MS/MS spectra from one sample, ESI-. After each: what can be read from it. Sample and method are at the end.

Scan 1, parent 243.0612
data = [(153.0291,100,"C6H5N2O3-"),(243.0612,14,"precursor"),(183.0401,13,"C7H7N2O4-"),(140.0342,12,"C6H6NO3-"),(110.0233,4,"C5H4NO2-"),(111.0185,3,"C4H3N2O2- (*c1cnc(O)nc1O)"),(98.9686,2)]
Annotation: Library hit: Pseudouridine; C9H12N2O6; [M-H]-; OCC1OC(c2cnc(O)nc2O)C(O)C1O. Compound class: Nucleosides, nucleotides, and analogues > Nucleoside and nucleotide analogues. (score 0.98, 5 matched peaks). tR 7.1 min. Collision energy 30.

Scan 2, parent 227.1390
data = [(227.1391,100,"precursor"),(114.0543,21,"C5H8NO2-"),(183.1487,12,"C10H19N2O-"),(201.0528,6),(130.0858,4,"C6H12NO2-"),(82.0648,4,"C5H8N-"),(181.8986,3),(113.0707,3,"C5H9N2O-"),(96.8548,3),(190.1974,3),(109.0977,3)]
Annotation: C11H19N2O3-; most likely C11H20N2O3 as [M-H]-. No structure assigned. Likely class: Carboxylic acids and derivatives. tR 7.2 min. Collision energy 30.
Possible structures for C11H20N2O3 [M-H]- (probability): Leucylproline, CC(C)CC(N)C(=O)N1CCCC1C(=O)O: 0.30 | H-Ile-Pro-OH, CCC(C)C(N)C(=O)N1CCCC1C(=O)O: 0.18 | not listed: 0.52

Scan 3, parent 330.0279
data = [(100.0023,100,"C3H2NO3-"),(250.0714,61),(149.0591,56,"C9H9O2-"),(116.0700,20),(330.0276,14,"precursor"),(134.0360,12,"C8H6O2-•"),(286.1758,10),(175.0381,5,"C10H7O3-"),(242.1862,4),(185.1655,4),(169.0968,3),(130.0860,3),(91.9054,3),(91.9122,2),(93.9904,2),(57.9956,2)]
Annotation: C12H12NO8S-; most likely C12H13NO8S as [M-H]-. No structure assigned. Likely class: Carboxylic acids and derivatives. tR 7.2 min. Collision energy 30.
Possible structures for C12H13NO8S [M-H]- (probability): COc1cc(C=CC(=O)NCC(=O)O)ccc1OS(=O)(=O)O (in silico): 0.11 | not listed: 0.89

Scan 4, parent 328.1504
data = [(298.1395,100,"C13H20N3O5-"),(328.1504,94,"precursor"),(223.1071,68,"C11H15N2O3-"),(266.1501,63,"C13H20N3O3-"),(104.0337,46,"C3H6NO3-"),(74.0231,44,"C2H4NO2-"),(127.0503,31,"C5H7N2O2-"),(284.1606,26,"C13H22N3O4-"),(254.1496,22),(241.1184,17,"C11H17N2O4-"),(180.1018,9,"C10H14NO2-"),(141.0651,7,"C6H9N2O2-"),(130.0859,6,"C6H12NO2-"),(281.8521,6),(236.1373,6,"C12H18N3O2-"),(227.1374,6,"C11H19N2O3-"),(179.1169,6,"C10H15N2O-"),(183.1490,5,"C10H19N2O-"),(167.1914,4),(82.0277,4)]
Annotation: C14H22N3O6-; most likely C14H23N3O6 as [M-H]-. No structure assigned. tR 7.4 min. Collision energy 30.

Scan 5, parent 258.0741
data = [(222.0972,100,"C8H16NO6-"),(258.0739,25,"precursor"),(59.0123,13,"C2H3O2-"),(114.0546,9,"C5H8NO2-"),(222.1207,4),(130.0487,3),(100.0390,2)]
Annotation: C8H17ClNO6-; most likely C8H17NO6 as [M+Cl]-. No structure assigned. tR 7.4 min. Collision energy 30.
Possible structures for C8H17NO6 [M+Cl]- (probability): N-(1,3,4,5,6-pentahydroxyhexan-2-yl)acetamide, CC(=O)NC(CO)C(O)C(O)C(O)CO: 0.23 | not listed: 0.77

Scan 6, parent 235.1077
data = [(87.0548,100,"C3H7N2O-"),(235.1075,97,"precursor"),(147.0437,25,"C9H7O2-"),(216.9103,12),(200.8209,5),(164.0706,5,"C9H10NO2-"),(191.1169,4,"C11H15N2O-"),(73.9859,3)]
Annotation: The ion is C12H15N2O3-. Likely class: Carboxylic acids and derivatives. tR 7.6 min. Collision energy 30.

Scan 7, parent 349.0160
data = [(182.0267,100,"C8H8NO2S-"),(269.0594,9,"C11H13N2O4S-"),(349.0149,8,"precursor"),(121.9901,5,"C2H4NO3S-"),(261.9841,3)]
Annotation: C11H13N2O7S2-; most likely C11H14N2O7S2 as [M-H]-. No structure assigned. Likely class: Carboxylic acids and derivatives. tR 7.6 min. Collision energy 30.
Possible structures for C11H14N2O7S2 [M-H]- (probability): CC(=O)Nc1ccc(OS(=O)(=O)O)c(SCC(N)C(=O)O)c1 (in silico): 0.16 | NC(CSC(Cc1ccc(OS(=O)(=O)O)cc1)=NO)C(=O)O (in silico): 0.03 | not listed: 0.81

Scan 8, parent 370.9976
data = [(283.9659,100),(79.9558,24),(180.0113,13),(251.9940,11),(291.0412,8,"C11H12N2NaO4S-"),(204.0092,7),(370.9974,5,"precursor"),(197.0135,4),(283.9304,4),(220.0040,2),(181.0177,2),(209.9827,2),(183.7883,2),(369.4464,2)]
Annotation: C11H12N2NaO7S2-; most likely C11H14N2O7S2 as [M+Na-2H]-. No structure assigned. This ion alone may not settle the call. tR 7.6 min. Collision energy 30.

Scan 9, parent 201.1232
data = [(201.1232,100,"precursor"),(157.1335,38,"C8H17N2O-"),(130.0859,9,"C6H12NO2-"),(88.0385,6,"C3H6NO2-"),(154.9461,4)]
Annotation: C9H17N2O3-; most likely C9H18N2O3 as [M-H]-. No structure assigned. Likely class: Carboxylic acids and derivatives. tR 7.8 min. Collision energy 30.
Possible structures for C9H18N2O3 [M-H]- (probability): Ala-Leu, CC(C)CC(NC(=O)C(C)N)C(=O)O: 0.34 | Ala-Ile, CCC(C)C(NC(=O)C(C)N)C(=O)O: 0.17 | Leu-ala, CC(C)CC(N)C(=O)NC(C)C(=O)O: 0.06 | not listed: 0.43

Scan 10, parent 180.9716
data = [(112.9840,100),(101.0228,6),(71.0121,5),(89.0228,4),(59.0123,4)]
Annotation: Unknown. tR 7.8 min. Collision energy 30.

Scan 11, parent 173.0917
data = [(173.0917,100,"precursor"),(129.1017,94,"C6H13N2O-"),(116.0701,79,"C5H10NO2-"),(154.9459,29),(93.0331,28),(73.0391,16,"C2H5N2O-"),(69.0329,11),(113.0226,8),(99.0435,6),(111.0436,4),(100.0750,2,"C5H10NO-")]
Annotation: [M-H]- of Gly-Val (C7H14N2O3); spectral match. CC(C)C(N=C(O)CN)C(=O)O. Class: Carboxylic acids and derivatives. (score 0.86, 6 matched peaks). tR 8.0 min. Collision energy 30.

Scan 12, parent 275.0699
data = [(167.0812,100,"C8H11N2O2-"),(275.0700,82,"precursor"),(183.0395,19,"C7H7N2O4-"),(155.0446,18,"C6H7N2O3-"),(260.0468,16),(231.0802,15,"C9H15N2O3S-"),(216.0560,12,"C8H12N2O3S-•"),(211.0710,7,"C9H11N2O4-"),(201.1421,6),(127.0493,5,"C5H7N2O2-"),(184.0476,4),(139.0496,4),(82.0281,4),(89.0227,4),(101.0219,3),(133.9856,3),(155.1125,3),(116.8689,3)]
Annotation: C10H15N2O5S-; most likely C10H16N2O5S as [M-H]-. No structure assigned. Likely class: Carboxylic acids and derivatives. tR 8.1 min. Collision energy 30.
Possible structures for C10H16N2O5S [M-H]- (probability): CS(=O)CCC(NC(=O)C1CCC(=O)N1)C(=O)O (in silico): 0.13 | not listed: 0.87

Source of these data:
Sample origin: Homo sapiens
Mass spectrometer: Thermo Q Exactive Plus Orbitrap
Time: time point 16
Material: jejunum lumen supernatant
Method: HILIC, negative mode
Run details: factor: Time point 16
Data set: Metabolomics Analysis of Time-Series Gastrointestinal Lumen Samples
